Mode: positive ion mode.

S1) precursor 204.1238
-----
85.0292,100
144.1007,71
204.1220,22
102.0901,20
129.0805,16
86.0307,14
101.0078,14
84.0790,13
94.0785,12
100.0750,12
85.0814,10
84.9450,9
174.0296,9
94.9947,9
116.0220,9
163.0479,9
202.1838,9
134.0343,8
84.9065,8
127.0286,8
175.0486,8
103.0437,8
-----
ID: The ion is C9H18NO4+. tR 0.3 min.
Annotated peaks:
  85.0292: C4H5O2+
  100.0750: C5H10NO+
  102.0901: C5H12NO+
  144.1007: C7H14NO2+ (C2H4O2 lost)
  204.1220: C9H18NO4+ precursor

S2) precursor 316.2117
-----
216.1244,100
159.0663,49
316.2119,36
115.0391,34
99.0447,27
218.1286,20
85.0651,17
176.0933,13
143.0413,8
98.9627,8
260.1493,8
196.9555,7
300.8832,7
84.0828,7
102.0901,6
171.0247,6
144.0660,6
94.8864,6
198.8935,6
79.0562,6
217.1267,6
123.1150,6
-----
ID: Likely formula C16H29NO5 ([M+H]+, ion C16H30NO5+). tR 1.8 min.
Annotated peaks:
  85.0651: C5H9O+
  99.0447: C5H7O2+
  102.0901: C5H12NO+
  115.0391: C5H7O3+
  144.0660: C6H10NO3+
  159.0663: C7H11O4+
  176.0933: C7H14NO4+
  216.1244: C10H18NO4+
  260.1493: C12H22NO5+ (C4H8 lost)
  316.2119: C16H30NO5+ precursor
Candidates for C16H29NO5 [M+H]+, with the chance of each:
  0.43 COC(=O)CCC(=O)OCCN1C(C)(C)CC(O)CC1(C)C
  0.14 C=C(CC(=O)OC)OOCCN1C(C)(C)CC(O)CC1(C)C
  0.03 COC(=O)CCC(=O)OCCN1C(C)(C)CCC(O)C1(C)C
  0.40 none of these

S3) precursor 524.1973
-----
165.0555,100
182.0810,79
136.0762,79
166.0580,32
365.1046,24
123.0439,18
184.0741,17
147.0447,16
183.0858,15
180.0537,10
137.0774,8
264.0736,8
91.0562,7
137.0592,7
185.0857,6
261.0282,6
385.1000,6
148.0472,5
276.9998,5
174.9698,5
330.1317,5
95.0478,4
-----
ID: Not annotated. tR 0.4 min.

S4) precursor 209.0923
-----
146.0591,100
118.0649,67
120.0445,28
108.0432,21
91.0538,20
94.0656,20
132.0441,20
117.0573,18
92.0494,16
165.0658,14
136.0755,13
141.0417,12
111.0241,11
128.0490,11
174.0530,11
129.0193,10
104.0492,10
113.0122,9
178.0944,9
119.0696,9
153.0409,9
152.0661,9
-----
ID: Level 3: C10H12N2O3 | [M+H]+ | Kynurenine or isomer | Nc1ccccc1C(=O)CC(N)C(=O)O. Compound class: Organooxygen compounds. tR 0.6 min.
Annotated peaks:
  91.0538: C7H7+
  92.0494: C6H6N+
  94.0656: C6H8N+
  104.0492: C7H6N+
  118.0649: C8H8N+ (C2H5NO3 lost)
  120.0445: C7H6NO+ (C3H7NO2 lost)
  128.0490: C9H6N+ (CH7NO3 lost)
  132.0441: C8H6NO+ (C2H7NO2 lost)
  136.0755: C8H10NO+ (C2H3NO2 lost)
  146.0591: C9H8NO+ (CH5NO2 lost)

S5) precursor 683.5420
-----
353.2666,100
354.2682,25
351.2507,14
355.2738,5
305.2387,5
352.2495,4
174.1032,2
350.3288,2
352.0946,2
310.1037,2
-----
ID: The ion is C38H76NaO8+. tR 8.1 min.

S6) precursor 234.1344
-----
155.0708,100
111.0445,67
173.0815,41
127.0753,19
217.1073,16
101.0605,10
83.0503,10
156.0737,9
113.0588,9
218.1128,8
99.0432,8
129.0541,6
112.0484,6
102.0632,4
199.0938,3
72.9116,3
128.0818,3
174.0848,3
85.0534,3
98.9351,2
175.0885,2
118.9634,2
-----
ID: The ion is C10H20NO5+. tR 3.2 min.
Annotated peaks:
  83.0503: C5H7O+
  99.0432: C5H7O2+
  101.0605: C5H9O2+
  111.0445: C6H7O2+
  113.0588: C6H9O2+
  127.0753: C7H11O2+
  129.0541: C6H9O3+
  155.0708: C8H11O3+ (C2H9NO2 lost)
  173.0815: C8H13O4+ (C2H7NO lost)
  217.1073: C10H17O5+ (NH3 lost)

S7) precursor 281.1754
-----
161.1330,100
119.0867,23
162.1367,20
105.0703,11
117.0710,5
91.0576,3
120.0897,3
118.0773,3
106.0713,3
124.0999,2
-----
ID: Likely formula C16H24O4 ([M+H]+, ion C16H25O4+). tR 5.5 min.
Annotated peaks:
  105.0703: C8H9+
  117.0710: C9H9+
  119.0867: C9H11+
  161.1330: C12H17+
Candidates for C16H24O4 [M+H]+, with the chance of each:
  0.07 2,3-dihydroxypropyl 2-[4-(2-methylpropyl)phenyl]propanoate, CC(C)Cc1ccc(C(C)C(=O)OCC(O)CO)cc1
  0.04 CC(C)Cc1ccc(C(C)C(=O)OC(CO)CO)cc1
  0.89 none of these

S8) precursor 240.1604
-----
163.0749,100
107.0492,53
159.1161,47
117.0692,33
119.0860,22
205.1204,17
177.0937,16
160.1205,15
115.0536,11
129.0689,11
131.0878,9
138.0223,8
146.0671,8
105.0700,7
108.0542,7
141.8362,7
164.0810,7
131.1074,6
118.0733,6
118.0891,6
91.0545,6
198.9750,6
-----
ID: Formula C13H18O3, ion [M+NH4]+. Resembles 2-Hydroxyibuprofen (CC(C(=O)O)c1ccc(CC(C)(C)O)cc1) but not peak for peak; possibly an isomer. Belongs to Phenylpropanoids and polyketides > Phenylpropanoic acids. tR 4.1 min.
Annotated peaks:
  91.0545: C7H7+
  107.0492: C7H7O+
  115.0536: C9H7+
  117.0692: C9H9+
  119.0860: C9H11+
  129.0689: C10H9+
  159.1161: C12H15+ (CH7NO3 lost)
  163.0749: C10H11O2+ (C3H11NO lost)

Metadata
Organism: Homo sapiens
Acquired on: maXis
Method: RPLC positive mode, maXis impact HD
Material: breast milk
Dataset: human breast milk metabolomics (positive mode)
Tags: breast milk, prenatal, drugs
Accession: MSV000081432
